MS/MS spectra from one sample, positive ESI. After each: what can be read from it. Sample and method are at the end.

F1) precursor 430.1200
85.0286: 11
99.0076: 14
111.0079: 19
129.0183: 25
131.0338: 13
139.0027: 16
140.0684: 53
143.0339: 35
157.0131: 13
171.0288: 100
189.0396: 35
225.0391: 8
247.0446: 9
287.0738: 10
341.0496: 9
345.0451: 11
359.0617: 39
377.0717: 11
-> Assigned ions: 359.0617 C14H15O11+, 189.0396 C7H9O6+, 171.0288 C7H7O5+, 143.0339 C6H7O4+. Ion C14H24NO14+, likely [M+NH4]+ of C14H20O14; structure open. RT = 109 s

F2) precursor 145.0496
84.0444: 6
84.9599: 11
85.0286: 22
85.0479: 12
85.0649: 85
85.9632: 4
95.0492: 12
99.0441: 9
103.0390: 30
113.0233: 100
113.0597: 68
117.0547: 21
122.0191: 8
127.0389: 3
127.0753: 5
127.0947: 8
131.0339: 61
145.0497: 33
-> Assigned ions: 131.0339 C5H7O4+, 113.0233 C5H5O3+. Composition C6H9O4+; not identified further. RT = 159 s

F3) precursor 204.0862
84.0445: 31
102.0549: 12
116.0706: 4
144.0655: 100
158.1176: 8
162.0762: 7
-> Assigned ions: 162.0762 C6H12NO4+, 144.0655 C6H10NO3+, 116.0706 C5H10NO2+, 102.0549 C4H8NO2+, 84.0445 C4H6NO+. Composition C8H14NO5+; not identified further. RT = 122 s

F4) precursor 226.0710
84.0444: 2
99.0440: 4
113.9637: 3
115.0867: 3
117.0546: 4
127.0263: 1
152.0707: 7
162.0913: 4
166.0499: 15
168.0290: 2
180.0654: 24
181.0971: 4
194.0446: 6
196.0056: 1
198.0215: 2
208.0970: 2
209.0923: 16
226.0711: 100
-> Assigned ions: 180.0654 C9H10NO3+, 166.0499 C8H8NO3+. Composition C10H12NO5+; not identified further. RT = 114 s

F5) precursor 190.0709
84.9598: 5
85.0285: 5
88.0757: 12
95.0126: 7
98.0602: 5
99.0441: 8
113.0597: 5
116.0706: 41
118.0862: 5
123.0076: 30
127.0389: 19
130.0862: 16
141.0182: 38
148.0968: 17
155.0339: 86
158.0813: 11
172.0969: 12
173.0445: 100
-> Fragments: 173.0445 C7H9O5+, 155.0339 C7H7O4+, 141.0182 C6H5O4+. Composition C7H12NO5+; not identified further. RT = 137 s

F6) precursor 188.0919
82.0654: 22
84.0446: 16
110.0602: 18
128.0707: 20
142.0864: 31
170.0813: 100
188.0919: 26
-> Assigned ions: 170.0813 C8H12NO3+, 142.0864 C7H12NO2+, 128.0707 C6H10NO2+, 82.0654 C5H8N+. Ion C8H14NO4+, likely [M+H]+ of C8H13NO4; structure open. RT = 146 s

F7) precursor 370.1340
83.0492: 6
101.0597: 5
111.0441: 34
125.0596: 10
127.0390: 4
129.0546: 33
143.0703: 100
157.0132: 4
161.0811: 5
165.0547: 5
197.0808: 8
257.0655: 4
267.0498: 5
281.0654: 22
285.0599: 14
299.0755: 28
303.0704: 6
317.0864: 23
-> Ion C13H24NO11+, likely [M+NH4]+ of C13H20O11; structure open. RT = 112 s

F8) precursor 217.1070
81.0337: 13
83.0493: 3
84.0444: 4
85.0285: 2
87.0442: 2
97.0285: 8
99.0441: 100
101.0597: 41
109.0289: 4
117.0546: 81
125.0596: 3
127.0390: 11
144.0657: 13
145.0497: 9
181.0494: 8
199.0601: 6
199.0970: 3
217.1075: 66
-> Composition C10H17O5+; not identified further. RT = 139 s

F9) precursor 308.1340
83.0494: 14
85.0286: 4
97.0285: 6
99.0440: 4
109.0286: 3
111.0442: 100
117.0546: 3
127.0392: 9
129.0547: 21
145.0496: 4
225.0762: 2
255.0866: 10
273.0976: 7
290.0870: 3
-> Composition C12H22NO8+; not identified further. Likely class: Organooxygen compounds. RT = 147 s

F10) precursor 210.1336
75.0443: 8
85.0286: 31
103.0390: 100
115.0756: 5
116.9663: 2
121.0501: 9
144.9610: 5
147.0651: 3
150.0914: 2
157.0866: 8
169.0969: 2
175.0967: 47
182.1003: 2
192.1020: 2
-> Fragment formulas: 175.0967 C8H15O4+, 103.0390 C4H7O3+, 85.0286 C4H5O2+. Ion C8H20NO5+, likely [M+NH4]+ of C8H16O5; structure open. RT = 153 s

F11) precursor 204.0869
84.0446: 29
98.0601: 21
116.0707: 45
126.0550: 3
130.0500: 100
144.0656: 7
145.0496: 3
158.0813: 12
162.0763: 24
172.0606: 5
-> Peaks explained: 130.0500 C5H8NO3+, 116.0707 C5H10NO2+. Ion C8H14NO5+, likely [M+H]+ of C8H13NO5; structure open. Likely class: Carboxylic acids and derivatives. RT = 159 s

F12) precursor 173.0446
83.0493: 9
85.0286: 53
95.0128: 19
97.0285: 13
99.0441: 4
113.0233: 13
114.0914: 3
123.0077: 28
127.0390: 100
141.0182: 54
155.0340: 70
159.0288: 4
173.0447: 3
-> Fragment formulas: 155.0340 C7H7O4+, 141.0182 C6H5O4+, 127.0390 C6H7O3+. Composition C7H9O5+; not identified further. RT = 161 s

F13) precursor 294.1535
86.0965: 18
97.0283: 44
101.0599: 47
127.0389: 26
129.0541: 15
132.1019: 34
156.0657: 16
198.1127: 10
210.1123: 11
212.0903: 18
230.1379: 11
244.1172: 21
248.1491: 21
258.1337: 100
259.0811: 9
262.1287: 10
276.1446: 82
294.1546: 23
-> Assigned ions: 276.1446 C12H22NO6+, 258.1337 C12H20NO5+, 101.0599 C5H9O2+, 97.0283 C5H5O2+. Ion C12H24NO7+, likely [M+H]+ of C12H23NO7; structure open. RT = 124 s

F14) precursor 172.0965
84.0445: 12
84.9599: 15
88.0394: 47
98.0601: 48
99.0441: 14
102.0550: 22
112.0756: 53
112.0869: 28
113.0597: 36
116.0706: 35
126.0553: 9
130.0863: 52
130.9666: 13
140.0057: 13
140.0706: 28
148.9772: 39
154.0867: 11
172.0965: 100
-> Fragment formulas: 130.0863 C6H12NO2+, 112.0756 C6H10NO+, 98.0601 C5H8NO+, 88.0394 C3H6NO2+. Composition C8H14NO3+; not identified further. RT = 118 s

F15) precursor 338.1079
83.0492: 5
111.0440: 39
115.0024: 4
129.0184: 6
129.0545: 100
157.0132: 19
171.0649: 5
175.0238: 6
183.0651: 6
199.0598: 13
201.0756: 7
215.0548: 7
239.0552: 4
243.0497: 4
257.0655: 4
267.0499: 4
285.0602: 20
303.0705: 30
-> Fragment formulas: 303.0705 C12H15O9+, 285.0602 C12H13O8+, 199.0598 C9H11O5+, 157.0132 C6H5O5+, 129.0545 C6H9O3+, 111.0440 C6H7O2+. Composition C12H20NO10+; not identified further. RT = 115 s

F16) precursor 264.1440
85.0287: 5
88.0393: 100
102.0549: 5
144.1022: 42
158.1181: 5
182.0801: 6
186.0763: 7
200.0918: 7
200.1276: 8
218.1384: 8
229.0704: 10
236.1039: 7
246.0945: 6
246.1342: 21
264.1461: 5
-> Main product ions: 246.1342 C11H20NO5+, 218.1384 C10H20NO4+, 200.1276 C10H18NO3+, 200.0918 C9H14NO4+, 144.1022 C7H14NO2+, 88.0393 C3H6NO2+. Ion C11H22NO6+, likely [M+H]+ of C11H21NO6; structure open. RT = 135 s

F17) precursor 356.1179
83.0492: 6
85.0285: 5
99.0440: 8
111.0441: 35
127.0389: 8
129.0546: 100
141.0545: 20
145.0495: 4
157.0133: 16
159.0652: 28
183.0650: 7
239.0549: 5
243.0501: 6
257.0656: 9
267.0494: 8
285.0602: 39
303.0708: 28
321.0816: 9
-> Peaks explained: 303.0708 C12H15O9+, 285.0602 C12H13O8+, 129.0546 C6H9O3+, 111.0441 C6H7O2+. Ion C12H22NO11+, likely [M+NH4]+ of C12H18O11; structure open. RT = 112 s

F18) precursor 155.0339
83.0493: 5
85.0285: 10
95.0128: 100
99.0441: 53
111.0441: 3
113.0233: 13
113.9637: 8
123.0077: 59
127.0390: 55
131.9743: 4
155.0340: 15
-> Peaks explained: 127.0390 C6H7O3+, 99.0441 C5H7O2+, 95.0128 C5H3O2+. Composition C7H7O4+; not identified further. RT = 144 s

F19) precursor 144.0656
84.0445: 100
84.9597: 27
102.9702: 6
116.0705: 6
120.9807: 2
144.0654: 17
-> Fragment formulas: 116.0705 C5H10NO2+, 84.0445 C4H6NO+. Composition C6H10NO3+; not identified further. RT = 128 s.
Structure candidates, most likely first: 0.19 Methyl L-pyroglutamate, COC(=O)C1CCC(O)=N1 as [M+H]+ | 0.05 Glutamic acid gamma methyl ester, COC(=O)CCC(N)C(=O)O as [M+H-H2O]+ | 0.04 methyl glutamate, COC(=O)C(N)CCC(=O)O as [M+H-H2O]+ | 0.72 not listed

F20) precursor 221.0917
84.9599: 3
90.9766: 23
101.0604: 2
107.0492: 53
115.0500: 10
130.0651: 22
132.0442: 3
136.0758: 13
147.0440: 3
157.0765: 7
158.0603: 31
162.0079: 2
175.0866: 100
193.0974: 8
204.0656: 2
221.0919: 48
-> Fragment formulas: 175.0866 C10H11N2O+, 158.0603 C10H8NO+, 130.0651 C9H8N+, 107.0492 C7H7O+. Formula C11H12N2O3 ([M+H]+), rings plus double bonds: 7. No structure assigned. RT = 141 s

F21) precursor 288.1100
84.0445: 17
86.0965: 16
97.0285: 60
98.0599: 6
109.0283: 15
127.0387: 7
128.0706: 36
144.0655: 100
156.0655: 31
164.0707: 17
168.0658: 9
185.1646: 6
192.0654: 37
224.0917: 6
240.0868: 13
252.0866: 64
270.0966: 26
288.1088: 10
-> Assigned ions: 252.0866 C12H14NO5+, 192.0654 C10H10NO3+, 156.0655 C7H10NO3+, 144.0655 C6H10NO3+, 128.0706 C6H10NO2+, 97.0285 C5H5O2+. Composition C12H18NO7+; not identified further. RT = 134 s

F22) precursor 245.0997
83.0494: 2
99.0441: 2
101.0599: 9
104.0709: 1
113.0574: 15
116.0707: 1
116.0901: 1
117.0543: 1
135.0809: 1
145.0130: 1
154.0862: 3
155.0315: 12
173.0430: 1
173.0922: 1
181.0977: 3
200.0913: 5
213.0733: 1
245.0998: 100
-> Assigned ions: 155.0315 C5H8NaO4+, 113.0574 C4H10NaO2+. Ion C9H18NaO6+, likely [M+Na]+ of C9H18O6; structure open. RT = 143 s

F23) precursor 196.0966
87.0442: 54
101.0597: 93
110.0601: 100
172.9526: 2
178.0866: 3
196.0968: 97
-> Assigned ions: 110.0601 C6H8NO+, 101.0597 C5H9O2+, 87.0442 C4H7O2+. Composition C10H14NO3+; not identified further. RT = 124 s.
Structure candidates for C10H13NO3 [M+H]+, most likely first: 0.07 4-(2-methyl-6-oxo-1-pyridinyl)butanoic acid, Cc1cccc(=O)n1CCCC(=O)O | 0.04 4-(3-methyl-2-oxo-1-pyridinyl)butanoic acid, Cc1cccn(CCCC(=O)O)c1=O | 0.04 4-(4-methyl-2-oxo-1-pyridinyl)butanoic acid, Cc1ccn(CCCC(=O)O)c(=O)c1 | 0.85 not listed

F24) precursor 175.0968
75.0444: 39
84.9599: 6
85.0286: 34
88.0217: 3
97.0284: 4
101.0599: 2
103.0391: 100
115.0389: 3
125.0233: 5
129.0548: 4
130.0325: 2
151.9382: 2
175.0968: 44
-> Peaks explained: 103.0391 C4H7O3+, 85.0286 C4H5O2+, 75.0444 C3H7O2+. Composition C8H15O4+; not identified further. RT = 153 s

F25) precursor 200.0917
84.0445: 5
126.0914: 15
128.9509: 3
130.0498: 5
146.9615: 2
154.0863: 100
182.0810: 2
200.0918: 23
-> Fragments: 154.0863 C8H12NO2+, 126.0914 C7H12NO+. Composition C9H14NO4+; not identified further. RT = 134 s

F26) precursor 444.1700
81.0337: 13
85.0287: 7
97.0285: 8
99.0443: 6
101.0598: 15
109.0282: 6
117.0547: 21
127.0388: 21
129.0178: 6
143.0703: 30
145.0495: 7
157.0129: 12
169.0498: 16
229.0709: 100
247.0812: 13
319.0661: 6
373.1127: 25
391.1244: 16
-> Main product ions: 373.1127 C16H21O10+, 229.0709 C10H13O6+, 143.0703 C7H11O3+. Ion C16H30NO13+, likely [M+NH4]+ of C16H26O13; structure open. RT = 104 s

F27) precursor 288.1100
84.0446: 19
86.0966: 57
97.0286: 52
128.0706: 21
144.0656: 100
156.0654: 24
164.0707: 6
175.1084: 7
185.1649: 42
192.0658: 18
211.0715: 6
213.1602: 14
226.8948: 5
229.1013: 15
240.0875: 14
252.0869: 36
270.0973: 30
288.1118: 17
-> Composition C12H18NO7+; not identified further. RT = 156 s

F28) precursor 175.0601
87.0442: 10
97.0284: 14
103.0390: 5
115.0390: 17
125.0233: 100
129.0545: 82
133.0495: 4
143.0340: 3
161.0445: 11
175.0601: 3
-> Assigned ions: 129.0545 C6H9O3+, 125.0233 C6H5O3+. Composition C7H11O5+; not identified further. RT = 121 s

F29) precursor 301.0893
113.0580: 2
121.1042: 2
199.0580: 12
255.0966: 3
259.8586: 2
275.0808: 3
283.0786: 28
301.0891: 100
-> Assigned ions: 283.0786 C11H16NaO7+, 199.0580 C7H12NaO5+, 113.0580 C4H10NaO2+. Ion C11H18NaO8+, likely [M+Na]+ of C11H18O8; structure open. RT = 156 s

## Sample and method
Organism: Serratia plymuthica
MS platform: Q-Exactive
Preparation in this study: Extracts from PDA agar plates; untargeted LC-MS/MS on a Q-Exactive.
Medium: PDA agar
Treatment: monoculture
Dataset: Fusarium - Serratia Interaction
